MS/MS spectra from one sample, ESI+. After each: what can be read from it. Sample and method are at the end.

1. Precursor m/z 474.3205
91.048   3.66 / 93.078   3.33 / 101.056   3.33 / 105.064   13.90 / 110.063   3.90 / 119.094   3.66 / 121.096   3.41 / 128.062   3.90 / 133.064   4.06 <C9H9O+> / 135.079   3.90 / 139.069   3.25 / 147.112   6.91 / 159.115   3.58 / 266.179   4.88 / 281.186   3.33 / 292.765   3.50 / 306.209   10.65 / 319.016   4.15 / 321.247   16.59 / 339.272   28.96 / 340.270   4.96 / 355.271   5.85 / 407.319   3.58 / 414.300   100.00 <C26H40NO3+ (C2H4O2 lost)> / 415.311   15.93 / 416.310   8.37 <C26H42NO3+ (C2H2O2 lost)> / 417.262   3.58 / 426.130   3.50 / 438.139   3.58 / 443.208   4.15 / 444.238   3.74 / 456.326   4.64 / 457.821   3.41 / 471.257   10.73 / 472.301   19.92 / 474.322   45.36 <C28H44NO5+ (precursor)>
-> Ion formula C28H44NO5+; adduct and structure open. This ion alone may not settle the call. Eluted at 20.8 min.

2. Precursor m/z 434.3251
93.065   1.50 / 95.080   5.09 / 105.068   9.51 / 107.086   7.26 / 108.082   1.18 / 109.100   2.54 / 115.053   1.15 / 117.069   1.21 / 119.082   4.60 / 121.095   2.08 / 123.112   2.03 / 133.101   3.85 / 134.094   1.15 / 135.113   2.93 / 147.117   1.91 / 266.174   1.46 / 268.192   1.11 / 320.219   1.19 / 323.272   24.48 <C24H35+ (C2H9NO4 lost)> / 324.282   4.53 / 325.274   1.30 / 334.233   1.17 / 341.284   35.62 <C24H37O+ (C2H7NO3 lost)> / 342.288   7.20 / 343.281   1.51 / 359.295   1.44 / 416.314   100.00 <C26H42NO3+ (H2O lost)> / 417.159   1.28 / 417.316   27.32 / 418.321   3.22
-> Level 3: C26H43NO4 | [M+H]+ | Glycolithocholic acid or isomer | CC(CCC(=O)NCC(=O)O)C1CCC2C3CCC4CC(O)CCC4(C)C3CCC12C. (Lipids and lipid-like molecules / Steroids and steroid derivatives). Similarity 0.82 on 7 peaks. Eluted at 20.7 min.

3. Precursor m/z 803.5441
413.265   100.00 / 413.671   1.27 / 414.267   47.71 / 415.277   7.61 <C24H40NaO4+> / 454.289   7.79 / 455.293   5.69 / 456.297   1.21 / 803.546   8.28 <C48H76NaO8+ (precursor)>
-> Ion formula C48H76NaO8+; adduct and structure open. Likely class: Steroids and steroid derivatives. Eluted at 18.7 min.

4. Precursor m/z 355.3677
91.055   2.20 / 93.068   1.66 / 105.072   1.55 / 107.093   1.52 / 109.076   1.34 / 110.104   1.62 / 119.084   1.34 / 126.035   1.41 / 137.086   1.62 / 141.110   1.16 / 192.138   2.20 / 220.216   1.19 / 263.243   1.70 / 273.183   1.34 / 285.197   1.23 / 286.034   1.26 / 294.121   1.08 / 301.200   2.13 / 303.240   1.70 / 320.257   1.52 / 323.260   1.12 / 324.066   1.44 / 324.325   83.74 <C21H42NO+ (CH5N lost)> / 324.796   1.52 / 324.938   2.27 / 325.325   19.67 / 326.369   2.09 / 326.673   1.34 / 336.283   1.19 / 338.343   22.84 <C22H44NO+ (NH3 lost)> / 338.992   1.70 / 339.225   1.16 / 339.340   4.47 / 352.823   1.41 / 353.291   1.52 / 355.368   100.00 <C22H47N2O+ (precursor)>
-> C22H47N2O+; most likely C22H46N2O as [M+H]+. No structure assigned. Eluted at 21.7 min.

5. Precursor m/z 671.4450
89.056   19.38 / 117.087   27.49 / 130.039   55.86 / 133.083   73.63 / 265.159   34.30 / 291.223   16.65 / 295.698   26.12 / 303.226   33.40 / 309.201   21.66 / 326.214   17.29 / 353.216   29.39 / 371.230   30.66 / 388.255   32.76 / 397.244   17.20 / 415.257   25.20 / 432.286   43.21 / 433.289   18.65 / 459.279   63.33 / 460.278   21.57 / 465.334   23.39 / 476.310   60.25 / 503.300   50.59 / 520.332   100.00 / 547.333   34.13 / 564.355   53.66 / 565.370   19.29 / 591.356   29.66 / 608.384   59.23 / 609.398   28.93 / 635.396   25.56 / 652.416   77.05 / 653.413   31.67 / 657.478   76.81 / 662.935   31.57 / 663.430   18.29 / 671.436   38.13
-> No annotation. Eluted at 20.5 min.

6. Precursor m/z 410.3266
91.053   2.12 <C7H7+> / 93.065   2.26 / 95.082   1.25 / 105.068   5.94 <C8H9+> / 107.082   6.54 / 109.100   2.10 <C8H13+> / 119.087   1.16 / 121.100   2.55 <C9H13+> / 133.101   2.76 <C10H13+> / 275.196   2.33 / 301.220   1.56 / 319.245   1.73 / 321.256   3.90 <C24H33+ (H11NO4 lost)> / 337.258   3.77 / 338.264   2.43 / 339.268   10.22 <C24H35O+ (H9NO3 lost)> / 340.263   1.41 / 355.263   9.52 / 356.267   5.39 / 356.938   1.05 / 357.278   100.00 <C24H37O2+ (2 H2O + NH3 lost)> / 357.654   1.06 / 358.281   18.77 / 359.284   3.65 / 373.268   2.68 / 374.281   2.27 / 375.280   2.39
-> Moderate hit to ChenoDeoxyCholic acid, CC(CCC(=O)O)C1CCC2C3C(O)CC4CC(O)CCC4(C)C3CCC12C; C24H40O4 as [M+NH4]+. The formula is firmer than the structure. Alternative with the same formula: Deoxycholic acid (CC(CCC(=O)O)C1CCC2C3CCC4CC(O)CCC4(C)C3CC(O)C12C). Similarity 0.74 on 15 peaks. Eluted at 20.5 min.

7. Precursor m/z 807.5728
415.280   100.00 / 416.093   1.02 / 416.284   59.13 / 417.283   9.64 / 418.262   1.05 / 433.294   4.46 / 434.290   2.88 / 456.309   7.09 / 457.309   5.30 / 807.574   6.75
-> Ion formula C48H80NaO8+; adduct and structure open. Likely class: Steroids and steroid derivatives. Eluted at 20.4 min.

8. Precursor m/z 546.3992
91.050   2.96 / 93.069   1.65 / 103.062   1.26 / 118.078   2.93 / 119.075   2.42 / 121.063   9.01 <C8H9O+> / 133.083   10.84 / 271.158   3.44 / 273.223   1.29 / 279.156   2.18 / 289.222   1.36 / 291.232   24.73 <C19H31O2+> / 292.235   6.22 / 293.234   1.15 / 297.177   1.54 / 309.182   1.70 / 315.179   6.75 <C16H27O6+> / 316.181   1.64 / 318.243   1.25 / 335.258   15.39 / 336.258   3.34 / 359.208   4.81 <C18H31O7+ (C11H25NO lost)> / 360.207   1.28 / 379.282   1.19 / 385.225   1.37 / 403.232   70.65 <C20H35O8+ (C9H21N lost)> / 404.234   16.75 / 405.235   3.36 / 423.321   1.67 / 441.321   1.92 / 485.351   3.03 / 529.372   100.00 <C29H53O8+ (NH3 lost)> / 530.371   32.89 <C28H52NO8+ (CH4 lost)> / 531.380   6.34 / 532.379   2.25 / 546.396   39.70 <C29H56NO8+ (precursor)>
-> Ion formula C29H56NO8+; adduct and structure open. Eluted at 25.3 min.

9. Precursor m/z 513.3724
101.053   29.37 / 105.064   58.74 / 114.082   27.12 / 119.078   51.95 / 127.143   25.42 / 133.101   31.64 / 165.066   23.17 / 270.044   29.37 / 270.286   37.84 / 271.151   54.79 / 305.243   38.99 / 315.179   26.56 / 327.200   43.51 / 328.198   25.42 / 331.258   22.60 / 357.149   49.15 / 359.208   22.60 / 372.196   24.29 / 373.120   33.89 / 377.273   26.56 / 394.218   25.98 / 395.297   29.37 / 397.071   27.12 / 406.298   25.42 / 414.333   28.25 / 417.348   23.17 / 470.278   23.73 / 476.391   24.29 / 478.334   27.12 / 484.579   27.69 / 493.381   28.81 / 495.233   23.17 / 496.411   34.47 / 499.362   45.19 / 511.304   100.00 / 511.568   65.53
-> Not annotated. Eluted at 28.1 min.

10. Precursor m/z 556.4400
89.055   1.63 / 111.120   1.09 / 117.090   4.25 <C6H13O2+> / 133.086   14.56 <C6H13O3+> / 177.114   1.04 / 257.246   2.17 / 265.165   2.26 / 283.173   3.98 / 291.228   2.91 / 301.270   15.91 <C18H37O3+> / 302.277   2.63 / 305.247   2.31 / 309.189   4.69 / 319.267   1.07 / 327.199   6.01 <C14H31O8+> / 328.196   2.26 / 353.213   1.63 / 355.214   1.35 / 363.298   1.71 / 371.228   26.49 <C16H35O9+ (C12H27N lost)> / 372.231   6.86 / 403.224   3.10 / 407.335   3.25 / 451.366   3.92 / 495.383   5.50 <C26H55O8+ (C2H7NO lost)> / 539.093   1.01 / 539.412   100.00 <C28H59O9+ (NH3 lost)> / 540.418   31.45 / 541.422   4.79 / 543.388   9.32 / 556.440   31.74 <C28H62NO9+ (precursor)>
-> C28H62NO9+; most likely C28H58O9 as [M+NH4]+. No structure assigned. Likely class: Organooxygen compounds. Eluted at 27.1 min.
Structure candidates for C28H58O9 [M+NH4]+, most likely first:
Octaethylene glycol monododecyl ether, CCCCCCCCCCCCOCCOCCOCCOCCOCCOCCOCCOCCO 0.53
something else 0.47

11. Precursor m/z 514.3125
91.050   0.86 / 103.051   1.46 / 105.063   0.60 / 117.067   0.98 / 119.080   1.10 / 121.061   1.11 <C6H10NaO+> / 131.068   0.93 <C6H11O3+> / 133.086   6.12 / 147.086   0.78 / 259.210   0.99 / 262.186   0.70 / 265.165   1.31 / 283.168   3.75 / 293.207   1.27 / 303.228   1.13 / 309.191   1.16 / 315.215   1.55 / 315.711   0.62 / 327.200   4.21 / 328.216   0.62 / 337.224   1.40 / 344.227   0.84 / 353.220   0.87 / 371.229   5.71 / 397.236   0.88 / 415.255   4.83 / 416.303   2.96 <C22H42NO6+ (C6H3Na lost)> / 417.318   0.82 / 454.295   11.21 / 455.296   2.49 / 456.297   0.84 / 459.280   4.32 / 476.315   1.23 / 503.300   3.00 / 504.303   0.66 / 514.313   100.00 <C28H45NNaO6+ (precursor)>
-> C28H45NNaO6+; most likely C28H45NO6 as [M+Na]+. No structure assigned. Likely class: Steroids and steroid derivatives. This ion alone may not settle the call. Eluted at 20.8 min.

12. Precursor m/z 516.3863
91.050   3.39 / 103.052   3.46 / 105.073   4.19 / 107.075   2.87 / 118.078   2.38 / 119.077   3.03 / 121.063   10.46 <C8H9O+> / 131.065   2.06 / 133.086   8.71 / 135.081   3.11 / 261.219   5.10 <C18H29O+> / 269.178   2.35 / 271.151   4.93 <C14H23O5+> / 273.211   2.59 / 277.211   8.59 / 291.232   13.01 / 292.236   1.92 / 293.169   2.64 / 305.246   23.95 / 306.253   5.37 / 311.180   4.89 / 315.176   7.35 <C16H27O6+> / 317.247   2.49 / 331.259   1.92 / 335.257   7.45 / 336.256   1.99 / 349.274   4.58 / 355.212   7.19 / 359.204   100.00 <C18H31O7+ (C10H23N lost)> / 360.212   14.32 / 361.213   3.31 / 373.220   5.74 <C19H33O7+ (C9H21N lost)> / 499.362   54.64 <C28H51O7+ (NH3 lost)> / 500.363   11.63 / 501.358   4.01 / 516.385   8.06 <C28H54NO7+ (precursor)>
-> C28H54NO7+; most likely C28H50O7 as [M+NH4]+. No structure assigned. Eluted at 26.9 min.
Structure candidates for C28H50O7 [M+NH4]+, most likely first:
CCCCCCCCCCc1ccc(OCCOCCOCCOCCOCCOCCO)cc1 0.19
something else 0.81

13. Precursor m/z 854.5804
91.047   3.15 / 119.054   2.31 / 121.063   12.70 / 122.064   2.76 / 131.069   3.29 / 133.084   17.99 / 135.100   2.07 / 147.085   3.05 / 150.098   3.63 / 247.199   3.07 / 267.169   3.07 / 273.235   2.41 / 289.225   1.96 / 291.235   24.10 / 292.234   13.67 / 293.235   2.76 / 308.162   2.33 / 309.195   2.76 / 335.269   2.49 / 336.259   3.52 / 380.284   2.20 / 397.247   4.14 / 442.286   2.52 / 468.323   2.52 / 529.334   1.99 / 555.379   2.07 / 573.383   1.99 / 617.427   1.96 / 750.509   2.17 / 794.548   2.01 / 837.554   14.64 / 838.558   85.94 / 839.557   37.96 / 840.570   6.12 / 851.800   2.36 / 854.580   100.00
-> Not annotated. Eluted at 25.1 min.

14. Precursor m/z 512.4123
91.047   1.61 / 99.111   1.10 / 101.054   1.14 / 111.119   2.30 / 112.133   1.14 / 117.090   4.71 <C6H13O2+> / 121.059   2.62 / 125.128   1.12 / 133.083   16.17 / 177.114   2.33 / 257.248   1.74 / 283.174   6.84 <C12H27O7+> / 284.174   1.26 / 291.229   2.89 / 301.271   17.36 / 302.279   2.05 / 305.249   1.35 / 309.189   1.52 / 317.239   1.35 / 319.276   1.31 / 327.200   42.02 <C14H31O8+ (C12H27N lost)> / 328.211   4.53 / 335.258   1.10 / 355.228   1.26 / 359.214   3.30 / 363.320   1.67 / 407.340   5.16 / 451.355   4.65 / 452.357   1.11 / 495.389   100.00 <C26H55O8+ (NH3 lost)> / 496.391   25.12 / 497.392   5.22 / 499.362   2.48 / 509.575   1.18 / 510.560   1.46 / 512.416   9.12 <C26H58NO8+ (precursor)>
-> C26H58NO8+; most likely C26H54O8 as [M+NH4]+. No structure assigned. Likely class: Organooxygen compounds. Eluted at 27.2 min.
Structure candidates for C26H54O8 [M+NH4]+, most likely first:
Dodecylheptaglycol, CCCCCCCCCCCCOCCOCCOCCOCCOCCOCCOCCO 0.57
something else 0.43

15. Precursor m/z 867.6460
121.094   3.16 / 123.097   2.97 / 198.893   3.60 / 259.195   3.10 / 267.200   2.78 / 278.210   2.91 / 283.246   3.04 / 295.200   2.85 / 323.276   14.93 / 324.275   14.29 / 336.122   3.99 / 341.281   24.67 / 342.291   16.19 / 355.286   3.10 / 401.348   2.91 / 408.318   3.73 / 414.263   4.49 <C25H36NO4+> / 416.316   100.00 <C26H42NO3+> / 417.320   96.44 / 418.313   36.87 / 428.268   2.91 / 434.329   38.77 / 434.497   3.60 / 435.326   57.03 / 436.319   15.81 <C29H42NO2+> / 437.210   5.82 / 437.353   3.67 / 461.188   2.85 / 478.287   11.32 / 479.303   4.68 <C27H43O7+> / 509.336   3.04 / 530.127   2.85 / 561.221   2.97 / 563.395   3.29 / 625.290   3.41 / 815.450   3.04
-> Ion formula C52H87N2O8+; adduct and structure open. Likely class: Steroids and steroid derivatives. Eluted at 20.7 min.

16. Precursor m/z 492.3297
91.052   1.05 / 95.082   1.56 / 105.069   4.11 <C8H9+> / 107.084   4.32 <C8H11+> / 109.102   1.78 / 119.084   3.84 / 121.101   1.91 / 133.101   2.07 / 135.117   1.17 / 278.176   1.05 / 280.188   1.30 / 297.230   1.18 / 304.185   1.69 / 306.206   1.09 / 318.207   1.26 / 321.255   7.01 / 322.264   1.15 / 339.267   15.23 <C24H35O+ (C4H11NO5 lost)> / 340.273   3.99 / 414.300   100.00 <C26H40NO3+ (C2H6O3 lost)> / 415.303   26.59 / 416.303   5.57 / 474.321   2.64
-> C28H46NO6+; most likely C28H45NO6 as [M+H]+. No structure assigned. Eluted at 20.8 min.
Structure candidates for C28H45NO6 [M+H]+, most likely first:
CC(=O)OC1CCC2(C)C(CCC3C2CC(O)C2(C)C(C(C)CCC(=O)NCC(=O)O)CCC32)C1 (in silico) 0.09
CC(=O)OC1CCC2(C)C(C1)CC(O)C1C2CCC2(C)C(C(C)CCC(=O)NCC(=O)O)CCC12 (in silico) 0.03
something else 0.88

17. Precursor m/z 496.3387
91.050   3.49 / 105.071   2.48 / 107.045   2.82 / 126.040   2.48 / 130.040   41.02 / 155.014   3.22 / 244.070   2.21 / 281.280   2.35 / 316.099   2.48 / 320.945   2.35 / 324.320   19.67 / 325.316   4.29 / 331.176   3.42 / 339.192   2.35 / 355.314   100.00 / 356.331   9.73 / 357.355   2.75 / 359.200   4.97 / 360.106   3.76 / 363.195   2.48 / 373.125   3.42 / 375.323   3.29 / 384.355   2.35 / 415.260   2.95 / 421.240   2.35 / 421.348   2.68 / 425.352   3.69 / 435.291   5.44 / 443.345   7.25 / 444.337   2.42 / 451.230   2.55 / 475.994   2.48 / 478.325   4.36 <C24H49NO6P+ (H2O lost)> / 479.321   2.55 / 494.294   8.45 / 494.496   3.83
-> lysophosphatidylethanolamine; LPE 19:0; C24H50NO7P; [M+H]+. The spectrum gives chain length, not branching or attachment site. Eluted at 26.5 min.

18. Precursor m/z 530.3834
100.072   1.04 / 103.050   6.29 / 105.068   80.96 <C8H9+> / 106.072   6.54 / 107.086   2.08 / 117.070   1.08 / 119.085   1.84 / 145.098   1.24 / 159.112   1.19 / 263.187   1.31 / 319.243   1.06 / 337.253   7.89 <C24H33O+ (C8H19NO4 lost)> / 338.249   3.09 / 349.209   2.71 / 355.264   1.35 / 384.314   5.60 / 401.338   1.27 / 417.277   1.19 / 459.324   100.00 <C32H43O2+ (H9NO3 lost)> / 460.327   36.40 / 461.327   6.46 / 477.335   50.29 <C32H45O3+ (2 H2O + NH3 lost)> / 478.339   17.15 / 479.347   3.45 / 495.347   2.26 / 500.392   1.75 / 510.390   3.40 / 511.385   1.86 / 512.402   1.28 / 528.409   1.15
-> C32H52NO5+; most likely C32H48O5 as [M+NH4]+. No structure assigned. Likely class: Steroids and steroid derivatives. Eluted at 25.6 min.
Structure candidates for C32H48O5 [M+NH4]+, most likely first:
Cc1ccc(COC(=O)CCC(C)C2CCC3C4C(O)CC5CC(O)CCC5(C)C4CC(O)C23C)cc1 0.16
CC(CCC(=O)OCCc1ccccc1)C1CCC2C3C(O)CC4CC(O)CCC4(C)C3CC(O)C12C (in silico) 0.11
something else 0.73

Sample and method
Source: Bacillus velezensis
Instrument: micrOTOF-Q II
Study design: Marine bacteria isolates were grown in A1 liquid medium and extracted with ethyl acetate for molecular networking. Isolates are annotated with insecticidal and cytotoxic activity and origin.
Insecticidal activity class: C
Method: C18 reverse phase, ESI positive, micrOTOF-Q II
Material: bacterial culture extract
Extract: ethyl acetate
Medium: A1 liquid medium
Dataset: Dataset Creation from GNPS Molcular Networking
Keywords: Marine, Bacteria
